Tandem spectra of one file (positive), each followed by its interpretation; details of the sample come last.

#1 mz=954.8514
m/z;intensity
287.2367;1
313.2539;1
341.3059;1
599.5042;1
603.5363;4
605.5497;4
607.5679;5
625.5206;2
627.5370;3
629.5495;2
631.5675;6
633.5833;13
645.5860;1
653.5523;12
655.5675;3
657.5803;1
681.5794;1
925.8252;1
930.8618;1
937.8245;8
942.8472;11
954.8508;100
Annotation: The ion is C61H112NO6+. Class: Glycerolipids. Estimated probability 1.00. Elutes at 10.8 min.
Fragment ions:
m/z 287.2367 C20H31O+
m/z 313.2539 C22H33O+
m/z 341.3059 C21H41O3+
m/z 599.5042 C39H67O4+
m/z 603.5363 C39H71O4+
m/z 605.5497 C39H73O4+
m/z 607.5679 C39H75O4+
m/z 625.5206 C41H69O4+
m/z 627.5370 C41H71O4+
m/z 629.5495 C41H73O4+
m/z 631.5675 C41H75O4+
m/z 633.5833 C41H77O4+
m/z 653.5523 C43H73O4+
m/z 655.5675 C43H75O4+
m/z 657.5803 C43H77O4+
m/z 681.5794 C45H77O4+
m/z 925.8252 C60H109O6+
m/z 937.8245 C61H109O6+
m/z 954.8508 C61H112NO6+ precursor

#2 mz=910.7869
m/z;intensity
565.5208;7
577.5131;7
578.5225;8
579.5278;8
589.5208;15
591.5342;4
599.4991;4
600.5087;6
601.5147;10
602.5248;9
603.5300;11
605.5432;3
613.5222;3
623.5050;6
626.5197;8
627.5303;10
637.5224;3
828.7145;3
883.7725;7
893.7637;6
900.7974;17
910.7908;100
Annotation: Lipid: TG 55:6 (C58H100O6, [M+NH4]+). Only the total of carbons and double bonds is known. Elutes at 10.3 min.
Fragment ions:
m/z 565.5208 C36H69O4+
m/z 589.5208 C38H69O4+
m/z 591.5342 C38H71O4+
m/z 600.5087 C39H68O4+•
m/z 602.5248 C39H70O4+•
m/z 613.5222 C40H69O4+
m/z 623.5050 C41H67O4+
m/z 637.5224 C42H69O4+
m/z 883.7725 C57H103O6+
m/z 893.7637 C58H101O6+
m/z 910.7908 C58H104NO6+ precursor

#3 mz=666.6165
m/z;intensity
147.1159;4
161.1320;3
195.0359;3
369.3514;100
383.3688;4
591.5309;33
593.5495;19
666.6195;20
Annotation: [M+NH4]+ of CE 18:2, C45H76O2 (rule-based lipid annotation). Elutes at 10.7 min.
Fragment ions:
m/z 369.3514 C27H45+
m/z 666.6195 C45H80NO2+ precursor

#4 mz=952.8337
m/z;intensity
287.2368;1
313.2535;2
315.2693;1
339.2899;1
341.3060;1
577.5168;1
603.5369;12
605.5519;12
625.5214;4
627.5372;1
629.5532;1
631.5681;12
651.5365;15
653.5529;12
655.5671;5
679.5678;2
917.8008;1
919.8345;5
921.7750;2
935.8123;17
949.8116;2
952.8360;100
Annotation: The ion is C61H110NO6+. Class: Glycerolipids. Estimated probability 1.00. Elutes at 10.6 min.
Fragment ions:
m/z 287.2368 C20H31O+
m/z 313.2535 C22H33O+
m/z 315.2693 C22H35O+
m/z 339.2899 C21H39O3+
m/z 341.3060 C21H41O3+
m/z 577.5168 C37H69O4+
m/z 603.5369 C39H71O4+
m/z 605.5519 C39H73O4+
m/z 625.5214 C41H69O4+
m/z 627.5372 C41H71O4+
m/z 629.5532 C41H73O4+
m/z 631.5681 C41H75O4+
m/z 651.5365 C43H71O4+
m/z 653.5529 C43H73O4+
m/z 655.5671 C43H75O4+
m/z 679.5678 C45H75O4+
m/z 917.8008 C61H105O5+
m/z 935.8123 C61H107O6+
m/z 952.8360 C61H110NO6+ precursor

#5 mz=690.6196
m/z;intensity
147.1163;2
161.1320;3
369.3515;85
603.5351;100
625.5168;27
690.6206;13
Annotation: The ion is C47H80NO2+. Class: Steroids and steroid derivatives. Estimated probability 0.99. Elutes at 10.6 min.
Fragment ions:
m/z 369.3515 C27H45+
m/z 603.5351 C42H69NO+•
m/z 690.6206 C47H80NO2+ precursor

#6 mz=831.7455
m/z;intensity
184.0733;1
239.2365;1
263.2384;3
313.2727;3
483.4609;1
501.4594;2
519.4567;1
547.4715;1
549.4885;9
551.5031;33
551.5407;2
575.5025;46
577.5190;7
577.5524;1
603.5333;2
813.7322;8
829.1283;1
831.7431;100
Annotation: C53H99O6+; most likely C53H98O6 as [M+H]+. No structure assigned. Class: Glycerolipids. Estimated probability 0.97. Elutes at 10.3 min.
Fragment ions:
m/z 263.2384 C18H31O+
m/z 313.2727 C19H37O3+
m/z 549.4885 C35H65O4+
m/z 551.5031 C35H67O4+
m/z 551.5407 C36H71O3+
m/z 575.5025 C37H67O4+
m/z 577.5190 C37H69O4+
m/z 603.5333 C39H71O4+
m/z 813.7322 C53H97O5+
m/z 831.7431 C53H99O6+ precursor

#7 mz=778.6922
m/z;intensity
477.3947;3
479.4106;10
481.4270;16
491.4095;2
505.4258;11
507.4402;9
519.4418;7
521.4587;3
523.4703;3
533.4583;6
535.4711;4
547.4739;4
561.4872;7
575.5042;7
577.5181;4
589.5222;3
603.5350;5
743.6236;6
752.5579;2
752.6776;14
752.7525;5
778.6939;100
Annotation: The ion is C48H92NO6+. Estimated probability 1.00. Elutes at 9.7 min.
Fragment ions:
m/z 477.3947 C30H53O4+
m/z 479.4106 C30H55O4+
m/z 481.4270 C30H57O4+
m/z 491.4095 C31H55O4+
m/z 505.4258 C32H57O4+
m/z 507.4402 C32H59O4+
m/z 519.4418 C33H59O4+
m/z 521.4587 C33H61O4+
m/z 523.4703 C33H63O4+
m/z 533.4583 C34H61O4+
m/z 535.4711 C34H63O4+
m/z 547.4739 C35H63O4+
m/z 561.4872 C36H65O4+
m/z 575.5042 C37H67O4+
m/z 577.5181 C37H69O4+
m/z 589.5222 C38H69O4+
m/z 603.5350 C39H71O4+
m/z 752.6776 C46H90NO6+
m/z 778.6939 C48H92NO6+ precursor

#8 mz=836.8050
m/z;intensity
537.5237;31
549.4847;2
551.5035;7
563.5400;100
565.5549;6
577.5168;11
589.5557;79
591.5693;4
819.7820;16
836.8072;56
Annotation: Tentative composition C53H106NO5+. Elutes at 10.9 min.
Fragment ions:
m/z 537.5237 C35H69O3+
m/z 551.5035 C35H67O4+
m/z 563.5400 C37H71O3+
m/z 565.5549 C37H73O3+
m/z 591.5693 C39H75O3+
m/z 819.7820 C53H103O5+
m/z 836.8072 C53H106NO5+ precursor

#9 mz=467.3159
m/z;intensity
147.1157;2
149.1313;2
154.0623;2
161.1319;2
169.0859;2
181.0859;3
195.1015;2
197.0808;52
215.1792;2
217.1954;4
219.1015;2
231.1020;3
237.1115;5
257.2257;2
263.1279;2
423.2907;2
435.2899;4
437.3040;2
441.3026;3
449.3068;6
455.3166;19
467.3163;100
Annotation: The ion is best explained as C30H43O4+. Elutes at 9.4 min.
Fragment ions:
m/z 161.1319 C12H17+
m/z 181.0859 C10H13O3+
m/z 197.0808 C10H13O4+
m/z 215.1792 C16H23+
m/z 217.1954 C16H25+
m/z 231.1020 C14H15O3+
m/z 237.1115 C13H17O4+
m/z 263.1279 C15H19O4+
m/z 435.2899 C29H39O3+
m/z 437.3040 C29H41O3+
m/z 441.3026 C28H41O4+
m/z 449.3068 C30H41O3+
m/z 467.3163 C30H43O4+ precursor

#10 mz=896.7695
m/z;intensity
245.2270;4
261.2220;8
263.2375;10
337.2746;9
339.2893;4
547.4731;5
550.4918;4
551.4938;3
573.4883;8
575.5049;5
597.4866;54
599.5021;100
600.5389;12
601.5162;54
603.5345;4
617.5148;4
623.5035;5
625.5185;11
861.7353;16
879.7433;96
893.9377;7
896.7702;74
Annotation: triacylglycerol; TG 54:6; C57H98O6; [M+NH4]+. Sum composition; the individual chains are not resolved. Elutes at 10.0 min.
Fragment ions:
m/z 261.2220 C18H29O+
m/z 263.2375 C18H31O+
m/z 337.2746 C21H37O3+
m/z 339.2893 C21H39O3+
m/z 547.4731 C35H63O4+
m/z 573.4883 C37H65O4+
m/z 575.5049 C37H67O4+
m/z 597.4866 C39H65O4+
m/z 599.5021 C39H67O4+
m/z 600.5389 C39H70NO3+
m/z 623.5035 C41H67O4+
m/z 625.5185 C41H69O4+
m/z 861.7353 C57H97O5+
m/z 879.7433 C57H99O6+
m/z 896.7702 C57H102NO6+ precursor

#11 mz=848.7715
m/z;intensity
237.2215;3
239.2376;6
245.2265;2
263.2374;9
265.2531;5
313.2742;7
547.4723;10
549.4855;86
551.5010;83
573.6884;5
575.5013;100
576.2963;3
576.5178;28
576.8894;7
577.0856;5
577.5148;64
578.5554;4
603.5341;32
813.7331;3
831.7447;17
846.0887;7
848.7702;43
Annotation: The ion is C53H102NO6+. Class: Glycerolipids. Estimated probability 1.00. Elutes at 10.3 min.
Fragment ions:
m/z 239.2376 C16H31O+
m/z 263.2374 C18H31O+
m/z 265.2531 C18H33O+
m/z 313.2742 C19H37O3+
m/z 547.4723 C35H63O4+
m/z 549.4855 C35H65O4+
m/z 551.5010 C35H67O4+
m/z 575.5013 C37H67O4+
m/z 576.5178 C33H70NO6+
m/z 603.5341 C39H71O4+
m/z 831.7447 C53H99O6+
m/z 848.7702 C53H102NO6+ precursor

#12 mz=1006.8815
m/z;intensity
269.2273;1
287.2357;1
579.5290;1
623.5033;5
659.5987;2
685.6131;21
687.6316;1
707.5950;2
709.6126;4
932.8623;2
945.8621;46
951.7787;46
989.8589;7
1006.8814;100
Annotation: triacylglycerol; TG 62:7; C65H112O6; [M+NH4]+. Only the total of carbons and double bonds is known. Elutes at 10.8 min.
Fragment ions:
m/z 623.5033 C41H67O4+
m/z 685.6131 C45H81O4+
m/z 709.6126 C47H81O4+
m/z 945.8621 C64H113O4+
m/z 989.8589 C65H113O6+
m/z 1006.8814 C65H116NO6+ precursor

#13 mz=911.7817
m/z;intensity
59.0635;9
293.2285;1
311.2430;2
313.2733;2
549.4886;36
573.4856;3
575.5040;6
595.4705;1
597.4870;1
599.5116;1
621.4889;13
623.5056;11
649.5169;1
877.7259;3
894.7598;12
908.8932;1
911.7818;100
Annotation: The ion is C57H103N2O6+. Another ion of the same compound would help confirm this. Estimated probability 0.97. Elutes at 10.0 min.
Fragment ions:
m/z 313.2733 C19H37O3+
m/z 549.4886 C35H65O4+
m/z 575.5040 C37H67O4+
m/z 623.5056 C41H67O4+
m/z 894.7598 C57H100NO6+
m/z 911.7818 C57H103N2O6+ precursor

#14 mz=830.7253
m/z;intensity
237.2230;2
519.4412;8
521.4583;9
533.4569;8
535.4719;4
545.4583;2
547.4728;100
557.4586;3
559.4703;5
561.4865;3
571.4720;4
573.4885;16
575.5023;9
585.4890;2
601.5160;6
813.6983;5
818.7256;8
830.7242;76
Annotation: C52H96NO6+; most likely C52H92O6 as [M+NH4]+. No structure assigned. Class: Glycerolipids. Estimated probability 0.95. Elutes at 9.8 min.
Fragment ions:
m/z 519.4412 C33H59O4+
m/z 521.4583 C33H61O4+
m/z 533.4569 C34H61O4+
m/z 535.4719 C34H63O4+
m/z 547.4728 C35H63O4+
m/z 559.4703 C36H63O4+
m/z 571.4720 C37H63O4+
m/z 573.4885 C37H65O4+
m/z 575.5023 C37H67O4+
m/z 813.6983 C52H93O6+
m/z 830.7242 C52H96NO6+ precursor

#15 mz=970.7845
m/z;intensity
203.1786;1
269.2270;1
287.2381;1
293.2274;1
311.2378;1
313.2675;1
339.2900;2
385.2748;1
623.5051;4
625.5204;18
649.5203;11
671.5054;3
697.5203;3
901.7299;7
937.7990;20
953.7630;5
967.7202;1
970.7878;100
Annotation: [M+NH4]+ of TG 60:11, C63H100O6 (rule-based lipid annotation). Sum composition; the individual chains are not resolved. Elutes at 10.0 min.
Fragment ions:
m/z 311.2378 C22H31O+
m/z 339.2900 C21H39O3+
m/z 623.5051 C41H67O4+
m/z 625.5204 C41H69O4+
m/z 649.5203 C43H69O4+
m/z 671.5054 C45H67O4+
m/z 697.5203 C47H69O4+
m/z 901.7299 C59H97O6+
m/z 953.7630 C63H101O6+
m/z 970.7878 C63H104NO6+ precursor

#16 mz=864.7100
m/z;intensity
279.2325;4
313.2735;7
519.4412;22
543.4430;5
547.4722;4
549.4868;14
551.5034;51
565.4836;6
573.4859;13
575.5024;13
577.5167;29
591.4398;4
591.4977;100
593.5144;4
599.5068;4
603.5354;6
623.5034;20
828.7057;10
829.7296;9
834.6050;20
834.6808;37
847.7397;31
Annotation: triacylglycerol; TG 52:8; C55H90O6; [M+NH4]+. Only the total of carbons and double bonds is known. Elutes at 9.6 min.
Fragment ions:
m/z 279.2325 C18H31O2+
m/z 313.2735 C19H37O3+
m/z 519.4412 C33H59O4+
m/z 543.4430 C35H59O4+
m/z 549.4868 C35H65O4+
m/z 551.5034 C35H67O4+
m/z 565.4836 C35H65O5+
m/z 573.4859 C37H65O4+
m/z 575.5024 C37H67O4+
m/z 577.5167 C37H69O4+
m/z 591.4977 C37H67O5+
m/z 593.5144 C37H69O5+
m/z 603.5354 C39H71O4+
m/z 623.5034 C41H67O4+

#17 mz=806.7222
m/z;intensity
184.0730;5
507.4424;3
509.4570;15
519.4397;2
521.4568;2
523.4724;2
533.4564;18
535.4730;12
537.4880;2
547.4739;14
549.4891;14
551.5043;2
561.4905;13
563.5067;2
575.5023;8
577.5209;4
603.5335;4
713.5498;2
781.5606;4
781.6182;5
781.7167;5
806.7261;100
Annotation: The ion is C50H96NO6+. Class: Glycerolipids. Estimated probability 1.00. Elutes at 10.0 min.
Fragment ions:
m/z 184.0730 C9H12O4+•
m/z 507.4424 C32H59O4+
m/z 509.4570 C32H61O4+
m/z 519.4397 C33H59O4+
m/z 521.4568 C33H61O4+
m/z 523.4724 C33H63O4+
m/z 533.4564 C34H61O4+
m/z 535.4730 C34H63O4+
m/z 537.4880 C34H65O4+
m/z 547.4739 C35H63O4+
m/z 549.4891 C35H65O4+
m/z 551.5043 C35H67O4+
m/z 561.4905 C36H65O4+
m/z 563.5067 C36H67O4+
m/z 575.5023 C37H67O4+
m/z 577.5209 C37H69O4+
m/z 603.5335 C39H71O4+
m/z 806.7261 C50H96NO6+ precursor

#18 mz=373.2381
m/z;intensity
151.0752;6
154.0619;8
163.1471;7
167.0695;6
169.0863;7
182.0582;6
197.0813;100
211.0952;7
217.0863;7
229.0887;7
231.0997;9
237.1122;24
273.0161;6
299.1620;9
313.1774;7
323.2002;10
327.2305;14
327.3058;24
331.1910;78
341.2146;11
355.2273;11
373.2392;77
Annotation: The ion is C23H33O4+. Estimated probability 0.94. Elutes at 9.5 min.
Fragment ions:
m/z 151.0752 C9H11O2+
m/z 167.0695 C9H11O3+
m/z 169.0863 C9H13O3+
m/z 197.0813 C10H13O4+
m/z 217.0863 C13H13O3+
m/z 237.1122 C13H17O4+
m/z 323.2002 C22H27O2+
m/z 327.2305 C22H31O2+
m/z 331.1910 C20H27O4+
m/z 355.2273 C23H31O3+
m/z 373.2392 C23H33O4+ precursor

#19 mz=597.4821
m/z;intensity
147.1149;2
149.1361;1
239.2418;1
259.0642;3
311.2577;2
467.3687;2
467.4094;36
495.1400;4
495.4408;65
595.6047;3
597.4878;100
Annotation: Not annotated. Elutes at 9.8 min.

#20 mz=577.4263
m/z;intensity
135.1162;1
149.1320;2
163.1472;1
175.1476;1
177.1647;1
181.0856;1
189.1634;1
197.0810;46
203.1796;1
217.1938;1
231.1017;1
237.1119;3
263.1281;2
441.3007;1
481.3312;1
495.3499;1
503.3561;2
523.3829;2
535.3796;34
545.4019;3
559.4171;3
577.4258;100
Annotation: Formula only (level 4): ion C38H57O4+; adduct uncertain. Elutes at 9.4 min.
Fragment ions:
m/z 197.0810 C10H13O4+
m/z 237.1119 C13H17O4+
m/z 535.3796 C35H51O4+
m/z 545.4019 C37H53O3+
m/z 559.4171 C38H55O3+
m/z 577.4258 C38H57O4+ precursor

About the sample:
Source: Rattus norvegicus
Preparation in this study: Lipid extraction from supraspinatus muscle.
Setting: left shoulder
Material: supraspinatus muscle
Time: 30 days after surgery
Health: rotator cuff tear
Dataset: Metabolomics Workbench ST000666 - GNPS - Rat Rotator Cuff Lipidomics
